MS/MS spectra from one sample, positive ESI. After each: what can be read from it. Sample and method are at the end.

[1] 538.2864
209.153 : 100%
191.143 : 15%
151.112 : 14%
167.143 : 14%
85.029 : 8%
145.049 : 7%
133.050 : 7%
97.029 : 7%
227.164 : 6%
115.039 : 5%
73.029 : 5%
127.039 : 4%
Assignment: C24H44NO12+; most likely C24H40O12 as [M+NH4]+. No structure assigned. RT 4.3 min.
Peaks: 73.029 = C3H5O2+ | 85.029 = C4H5O2+ | 97.029 = C5H5O2+ | 115.039 = C5H7O3+ | 127.039 = C6H7O3+ | 133.050 = C5H9O4+ | 145.049 = C6H9O4+ | 151.112 = C10H15O+ | 167.143 = C11H19O+ | 191.143 = C13H19O+ | 209.153 = C13H21O2+ | 227.164 = C13H23O3+

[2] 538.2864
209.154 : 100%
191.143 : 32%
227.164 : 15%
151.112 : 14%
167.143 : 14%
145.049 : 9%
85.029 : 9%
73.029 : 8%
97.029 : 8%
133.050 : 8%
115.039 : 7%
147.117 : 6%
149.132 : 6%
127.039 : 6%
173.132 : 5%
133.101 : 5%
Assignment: C24H44NO12+; most likely C24H40O12 as [M+NH4]+. No structure assigned. RT 4.3 min.
Peaks: 73.029 = C3H5O2+ | 85.029 = C4H5O2+ | 97.029 = C5H5O2+ | 115.039 = C5H7O3+ | 127.039 = C6H7O3+ | 133.050 = C5H9O4+ | 133.101 = C10H13+ | 145.049 = C6H9O4+ | 147.117 = C11H15+ | 149.132 = C11H17+ | 151.112 = C10H15O+ | 167.143 = C11H19O+ | 173.132 = C13H17+ | 191.143 = C13H19O+ | 209.154 = C13H21O2+ | 227.164 = C13H23O3+

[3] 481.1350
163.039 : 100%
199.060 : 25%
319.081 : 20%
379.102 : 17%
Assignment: C22H25O12+; most likely C22H24O12 as [M+H]+. No structure assigned. RT 4.3 min.
Peaks: 163.039 = C9H7O3+ | 199.060 = C9H11O5+ | 319.081 = C16H15O7+ | 379.102 = C18H19O9+

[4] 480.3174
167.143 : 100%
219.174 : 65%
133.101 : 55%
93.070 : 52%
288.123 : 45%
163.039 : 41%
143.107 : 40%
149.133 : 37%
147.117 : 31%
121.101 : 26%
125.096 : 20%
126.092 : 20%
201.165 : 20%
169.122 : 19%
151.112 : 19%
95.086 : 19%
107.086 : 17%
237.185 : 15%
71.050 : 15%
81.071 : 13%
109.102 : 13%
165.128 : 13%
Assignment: C23H46NO9+; most likely C23H42O9 as [M+NH4]+. No structure assigned. RT 4.3 min.
Peaks: 71.050 = C4H7O+ | 81.071 = C6H9+ | 93.070 = C7H9+ | 95.086 = C7H11+ | 107.086 = C8H11+ | 109.102 = C8H13+ | 121.101 = C9H13+ | 125.096 = C8H13O+ | 133.101 = C10H13+ | 143.107 = C8H15O2+ | 147.117 = C11H15+ | 149.133 = C11H17+ | 151.112 = C10H15O+ | 163.039 = C9H7O3+ | 165.128 = C11H17O+ | 167.143 = C11H19O+ | 169.122 = C10H17O2+ | 201.165 = C15H21+ | 219.174 = C15H23O+ | 237.185 = C15H25O2+

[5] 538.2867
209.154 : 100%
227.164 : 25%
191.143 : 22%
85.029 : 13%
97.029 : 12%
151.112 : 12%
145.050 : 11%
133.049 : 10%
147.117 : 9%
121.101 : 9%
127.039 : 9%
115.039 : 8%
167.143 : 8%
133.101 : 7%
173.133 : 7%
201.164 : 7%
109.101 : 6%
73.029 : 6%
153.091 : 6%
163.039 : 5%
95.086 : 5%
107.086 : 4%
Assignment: C24H44NO12+; most likely C24H40O12 as [M+NH4]+. No structure assigned. RT 4.3 min.
Peaks: 73.029 = C3H5O2+ | 85.029 = C4H5O2+ | 95.086 = C7H11+ | 97.029 = C5H5O2+ | 107.086 = C8H11+ | 109.101 = C8H13+ | 115.039 = C5H7O3+ | 121.101 = C9H13+ | 127.039 = C6H7O3+ | 133.049 = C5H9O4+ | 133.101 = C10H13+ | 145.050 = C6H9O4+ | 147.117 = C11H15+ | 151.112 = C10H15O+ | 153.091 = C9H13O2+ | 163.039 = C9H7O3+ | 167.143 = C11H19O+ | 173.133 = C13H17+ | 191.143 = C13H19O+ | 201.164 = C15H21+ | 209.154 = C13H21O2+ | 227.164 = C13H23O3+

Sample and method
Organism: Gardenia jasminoides
MS platform: Orbitrap Fusion
Material: leaf
Setting: botanical garden, adult live plants
Study: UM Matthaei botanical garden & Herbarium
Keywords: Plant peptides
